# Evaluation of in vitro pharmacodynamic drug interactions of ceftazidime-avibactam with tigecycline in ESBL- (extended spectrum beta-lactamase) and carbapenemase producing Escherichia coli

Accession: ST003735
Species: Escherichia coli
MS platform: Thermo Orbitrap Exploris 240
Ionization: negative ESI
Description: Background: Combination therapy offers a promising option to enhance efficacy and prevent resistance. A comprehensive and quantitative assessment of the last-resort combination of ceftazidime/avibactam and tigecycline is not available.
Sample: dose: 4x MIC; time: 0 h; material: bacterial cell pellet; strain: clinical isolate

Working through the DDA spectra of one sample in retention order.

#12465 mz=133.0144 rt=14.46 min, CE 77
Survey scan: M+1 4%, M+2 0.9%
133.0145 49 C4H5O5- (precursor)
115.0039 100 C4H3O4- (loss of H2O)
89.0246 8 C3H5O3- (loss of CO2)
72.9932 13 C2HO3- (loss of C2H4O2)
71.0140 47 C3H3O2- (loss of CH2O3)
43.0190 8 C2H3O- (loss of C2H2O4)
41.0033 3 C2HO- (loss of C2H4O4)
Result: [M-H]-, C4H6O5, OC(=O)C(O)CC(=O)O, Malic acid [level 2]

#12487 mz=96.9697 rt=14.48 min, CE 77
96.9698 40 H2O4P- (precursor)
89.8812 4
79.9576 7
78.9591 100 O3P- (loss of H2O)
53.9797 4
Result: Composition H2O4P-; not identified further. May be an in-source fragment. Estimated probability 0.98.

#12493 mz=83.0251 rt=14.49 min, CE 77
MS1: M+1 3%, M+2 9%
83.0252 100 C3H3N2O- (precursor)
68.0018 7 C2N2O-•
41.9986 7 CNO- (loss of C2H3N)
41.0146 41
40.0068 7
Result: Likely formula C3H4N2O ([M-H]-, ion C3H3N2O-). Estimated probability 0.98.
Possible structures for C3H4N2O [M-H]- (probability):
43% N-cyanoacetamide, CC(=O)NC#N
57% something else

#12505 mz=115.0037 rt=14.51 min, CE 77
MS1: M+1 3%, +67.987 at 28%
97.9317 21
92.0363 17
71.0140 100 C3H3O2- (loss of CO2)
59.0137 20 C2H3O2- (loss of C2O2)
Result: Likely formula C4H4O4 ([M-H]-, ion C4H3O4-). Estimated probability 0.97.
Possible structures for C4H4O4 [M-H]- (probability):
40% Fumaric acid, O=C(O)C=CC(=O)O
60% something else

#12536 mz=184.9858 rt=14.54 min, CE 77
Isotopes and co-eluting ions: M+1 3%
106.0909 5
96.9697 69 H2O4P- (loss of C3H4O3)
95.0025 5
78.9592 100 O3P- (loss of C3H6O4)
70.0454 5
Result: Likely formula C3H7O7P ([M-H]-, ion C3H6O7P-). Estimated probability 1.00.
Possible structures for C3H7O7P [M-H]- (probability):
30% 3-phosphoglyceric acid, O=C(O)C(O)COP(=O)(O)O
20% 2-phosphoglyceric acid, O=C(O)C(CO)OP(=O)(O)O
6% phosphono 2,3-dihydroxypropanoate, O=C(OP(=O)(O)O)C(O)CO
44% something else

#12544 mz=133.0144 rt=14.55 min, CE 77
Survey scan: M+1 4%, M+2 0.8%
133.0144 50 C4H5O5- (precursor)
115.0039 100 C4H3O4- (loss of H2O)
89.0246 7 C3H5O3- (loss of CO2)
72.9932 12 C2HO3- (loss of C2H4O2)
71.0139 48 C3H3O2- (loss of CH2O3)
43.0190 8 C2H3O- (loss of C2H2O4)
41.0033 3 C2HO- (loss of C2H4O4)
Result: Malic acid, C4H6O5, [M-H]-, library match (level 2). SMILES O=C(O)CC(O)C(=O)O

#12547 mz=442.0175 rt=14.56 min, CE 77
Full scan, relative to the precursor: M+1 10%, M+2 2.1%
424.0059 5 C10H12N5O10P2- (loss of H2O)
344.0409 8 C10H11N5O7P- (*P(=O)(O)OCC1OC(n2cnc3c(=O)nc(N)[nH]c32)C(O)C1O)
272.9565 2
158.9256 32
150.0425 23 C5H4N5O- (*n1cnc2c(=O)nc(N)[nH]c21)
133.0174 2
78.9591 100 O3P- metaphosphate
51.9405 2
Result: [M-H]-, C10H15N5O11P2, Nc1nc(=O)c2ncn(C3OC(COP(=O)(O)OP(=O)(O)O)C(O)C3O)c2[nH]1, Guanosine diphosphate [level 2]

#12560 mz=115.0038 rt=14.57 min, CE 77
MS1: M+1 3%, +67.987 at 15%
115.0048 13 C4H3O4- (precursor)
97.9315 17
73.0412 14
71.0139 100 C3H3O2- (loss of CO2)
Result: Likely formula C4H4O4 ([M-H]-, ion C4H3O4-). Estimated probability 0.94.
Possible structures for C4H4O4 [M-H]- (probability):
41% Fumaric acid, O=C(O)C=CC(=O)O
5% 3-hydroxy-4-oxobut-2-enoic acid, O=CC(O)=CC(=O)O
5% 2-methyl-3-oxooxirane-2-carboxylic acid, CC1(C(=O)O)OC1=O
49% something else

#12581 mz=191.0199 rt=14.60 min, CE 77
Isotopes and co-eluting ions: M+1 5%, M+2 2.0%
129.0209 5
111.0090 100 C5H3O3- (loss of CH4O4)
87.0088 55 C3H3O3- (loss of C3H4O4)
85.0297 37 C4H5O2- (loss of C2H2O5)
57.0346 9 C3H5O- (loss of C3H2O6)
Result: Neutral formula C6H8O7 ([M-H]-); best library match Citric acid, SMILES O=C(O)CC(O)(CC(=O)O)C(=O)O.

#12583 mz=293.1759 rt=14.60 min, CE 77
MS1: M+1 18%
236.1052 56 C13H16O4-•
221.1547 100 C14H21O2- (loss of C3H4O2)
220.1469 54 C14H20O2-•
153.1962 8
147.0085 9
108.0080 7
Result: Level 4: C17H25O4-.

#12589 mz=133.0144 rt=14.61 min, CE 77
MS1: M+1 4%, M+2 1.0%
133.0145 48 C4H5O5- (precursor)
115.0039 100 C4H3O4- (loss of H2O)
89.0245 7 C3H5O3- (loss of CO2)
72.9932 13 C2HO3- (loss of C2H4O2)
71.0140 48 C3H3O2- (loss of CH2O3)
59.0140 2 C2H3O2- acetate or sugar cross-ring ion
43.0190 9 C2H3O- (loss of C2H2O4)
41.0034 4 C2HO- (loss of C2H4O4)
Result: [M-H]- of Malic acid (C4H6O5); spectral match. O=C(O)CC(O)C(=O)O

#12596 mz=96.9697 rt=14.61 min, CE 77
96.9700 34 H2O4P- (precursor)
79.9575 7
78.9592 100 O3P- (loss of H2O)
63.0456 4
59.0002 4
Result: Composition H2O4P-; not identified further. May be an in-source fragment. Estimated probability 0.98.

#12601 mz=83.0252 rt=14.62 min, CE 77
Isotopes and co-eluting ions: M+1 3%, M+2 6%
83.0252 100 C3H3N2O- (precursor)
68.0016 5 C2N2O-•
41.9986 8 CNO- (loss of C2H3N)
41.0145 43
40.0067 7
Result: Likely formula C3H4N2O ([M-H]-, ion C3H3N2O-). Estimated probability 0.98.
Possible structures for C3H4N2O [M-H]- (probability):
43% N-cyanoacetamide, CC(=O)NC#N
57% something else

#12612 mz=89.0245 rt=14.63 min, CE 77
89.0245 100 C3H5O3- (precursor)
67.9527 12
43.0190 56 C2H3O- (loss of CH2O2)
41.0034 13 C2HO- (loss of CH4O2)
Result: Composition C3H5O3-; not identified further. Estimated probability 1.00.

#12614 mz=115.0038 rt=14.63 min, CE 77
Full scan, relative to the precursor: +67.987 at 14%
71.0505 21
71.0141 100 C3H3O2- (loss of CO2)
46.9872 16
Result: Likely formula C4H4O4 ([M-H]-, ion C4H3O4-). Estimated probability 0.98.
Possible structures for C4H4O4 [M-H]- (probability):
41% Fumaric acid, O=C(O)C=CC(=O)O
11% 2-oxooxetane-3-carboxylic acid, O=C(O)C1COC1=O
6% 3-hydroxy-4-oxobut-2-enoic acid, O=CC(O)=CC(=O)O
42% something else

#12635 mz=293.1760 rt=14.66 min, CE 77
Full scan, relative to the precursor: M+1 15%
274.8810 10
236.1057 58 C13H16O4-•
221.1546 100 C14H21O2- (loss of C3H4O2)
220.1473 55 C14H20O2-•
192.1135 8
151.1194 16
Result: Level 4: C17H25O4-.

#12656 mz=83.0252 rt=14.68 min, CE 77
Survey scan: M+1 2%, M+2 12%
83.0252 100 C3H3N2O- (precursor)
76.9676 5
68.0018 9 C2N2O-•
41.0146 39
40.0068 8
Result: Likely formula C3H4N2O ([M-H]-, ion C3H3N2O-). Estimated probability 0.99.
Possible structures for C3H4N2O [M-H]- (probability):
43% N-cyanoacetamide, CC(=O)NC#N
57% something else

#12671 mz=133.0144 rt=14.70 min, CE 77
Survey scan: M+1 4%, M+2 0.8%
133.0145 39 C4H5O5- (precursor)
115.0039 100 C4H3O4- (loss of H2O)
89.0245 8 C3H5O3- (loss of CO2)
72.9932 14 C2HO3- (loss of C2H4O2)
71.0140 63 C3H3O2- (loss of CH2O3)
43.0190 13 C2H3O- (loss of C2H2O4)
41.0034 5 C2HO- (loss of C2H4O4)
Result: Malic acid, C4H6O5, [M-H]-, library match (level 2). SMILES O=C(O)CC(O)C(=O)O

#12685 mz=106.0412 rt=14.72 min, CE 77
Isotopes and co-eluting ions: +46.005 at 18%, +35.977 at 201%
106.0412 100 C5H4N3- (precursor)
65.0147 27 C3HN2- (loss of C2H3N)
64.0195 13 C4H2N- (loss of CH2N2)
41.0146 76
Result: Likely formula C5H5N3 ([M-H]-, ion C5H4N3-). Estimated probability 0.90.
Possible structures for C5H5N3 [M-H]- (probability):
10% 5-ethynyl-1H-imidazol-2-amine, C#Cc1cnc(N)[nH]1
4% CC(CC#N)=NC#N (in silico)
86% something else

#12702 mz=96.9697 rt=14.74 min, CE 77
96.9694 26 H2O4P- (precursor)
84.9117 4
79.9576 6
78.9592 100 O3P- (loss of H2O)
72.9931 4
Result: Composition H2O4P-; not identified further. May be an in-source fragment. Estimated probability 0.98.

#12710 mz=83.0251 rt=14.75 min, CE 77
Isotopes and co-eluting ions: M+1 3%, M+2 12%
83.0252 100 C3H3N2O- (precursor)
71.1017 4
53.9597 4
41.9988 8 CNO- (loss of C2H3N)
41.0147 29
40.0068 10
Result: Likely formula C3H4N2O ([M-H]-, ion C3H3N2O-). Estimated probability 0.97.
Possible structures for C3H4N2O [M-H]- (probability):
32% N-cyanoacetamide, CC(=O)NC#N
68% something else

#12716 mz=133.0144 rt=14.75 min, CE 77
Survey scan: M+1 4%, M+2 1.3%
133.0145 39 C4H5O5- (precursor)
115.0039 100 C4H3O4- (loss of H2O)
89.0244 9 C3H5O3- (loss of CO2)
72.9933 14 C2HO3- (loss of C2H4O2)
71.0140 60 C3H3O2- (loss of CH2O3)
43.0190 14 C2H3O- (loss of C2H2O4)
41.0034 3 C2HO- (loss of C2H4O4)
Result: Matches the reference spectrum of Malic acid. Formula C4H6O5, ion [M-H]-, structure O=C(O)CC(O)C(=O)O.

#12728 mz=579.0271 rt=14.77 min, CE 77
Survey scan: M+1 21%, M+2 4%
402.9930 19 C10H12O15P- (loss of C5H9N2O3P)
384.9870 10
323.0291 7 C9H12N2O9P-
272.9565 7
254.9939 5
182.1384 4
158.9254 27
111.0201 13 C4H3N2O2-
96.9700 7 H2O4P-
78.9591 100 O3P-
Result: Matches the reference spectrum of Uridine 5'-diphosphoglucuronic acid. Formula C15H22N2O18P2, ion [M-H]-, structure O=C(O)C1OC(OP(=O)(O)OP(=O)(O)OCC2OC(n3ccc(O)nc3=O)C(O)C2O)C(O)C(O)C1O. Isomers are not excluded.

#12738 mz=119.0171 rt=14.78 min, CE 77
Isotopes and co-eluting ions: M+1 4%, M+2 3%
119.0171 100 C4H7O2S- (precursor)
101.0067 6 C4H5OS- (loss of H2O)
76.9702 76 CHO2S- (loss of C3H6)
70.0717 5
60.9751 13 CHOS- (loss of C3H6O)
59.9674 14
Result: Tentative composition C4H7O2S-. Estimated probability 0.51.

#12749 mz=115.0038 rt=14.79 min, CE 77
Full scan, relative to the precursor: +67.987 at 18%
115.0040 31 C4H3O4- (precursor)
71.0507 33
71.0141 100 C3H3O2- (loss of CO2)
51.9665 25
Result: Likely formula C4H4O4 ([M-H]-, ion C4H3O4-). Estimated probability 0.96.
Possible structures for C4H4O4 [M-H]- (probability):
41% Fumaric acid, O=C(O)C=CC(=O)O
9% 2-oxooxetane-3-carboxylic acid, O=C(O)C1COC1=O
6% 3,5-Dihydroxyfuran-2(5H)-one, O=C1OC(O)C=C1O
44% something else

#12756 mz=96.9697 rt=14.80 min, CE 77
96.9690 26 H2O4P- (precursor)
79.9576 7
78.9592 100 O3P- (loss of H2O)
72.0004 4
50.9549 4
Result: Composition H2O4P-; not identified further. May be an in-source fragment. Estimated probability 0.98.

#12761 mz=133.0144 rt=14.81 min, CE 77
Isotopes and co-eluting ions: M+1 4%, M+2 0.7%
133.0146 41 C4H5O5- (precursor)
115.0039 100 C4H3O4- (loss of H2O)
89.0246 8 C3H5O3- (loss of CO2)
72.9932 14 C2HO3- (loss of C2H4O2)
71.0140 61 C3H3O2- (loss of CH2O3)
43.0190 11 C2H3O- (loss of C2H2O4)
41.0034 3 C2HO- (loss of C2H4O4)
Result: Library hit: Malic acid; C4H6O5; [M-H]-; O=C(O)CC(O)C(=O)O.

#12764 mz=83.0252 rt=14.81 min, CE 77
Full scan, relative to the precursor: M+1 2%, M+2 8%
83.0253 100 C3H3N2O- (precursor)
79.0207 4
68.0019 8 C2N2O-•
41.0146 42
40.0068 6
Result: Likely formula C3H4N2O ([M-H]-, ion C3H3N2O-). Estimated probability 0.99.
Possible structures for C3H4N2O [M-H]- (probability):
43% N-cyanoacetamide, CC(=O)NC#N
57% something else

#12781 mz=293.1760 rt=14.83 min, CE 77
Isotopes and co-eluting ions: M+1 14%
274.8812 15
249.9713 9
236.1053 57 C13H16O4-•
221.1547 100 C14H21O2- (loss of C3H4O2)
220.1475 54 C14H20O2-•
71.0139 7 C3H3O2-
60.0770 7
Result: Precursor ion composition C17H25O4-; no structure assigned.
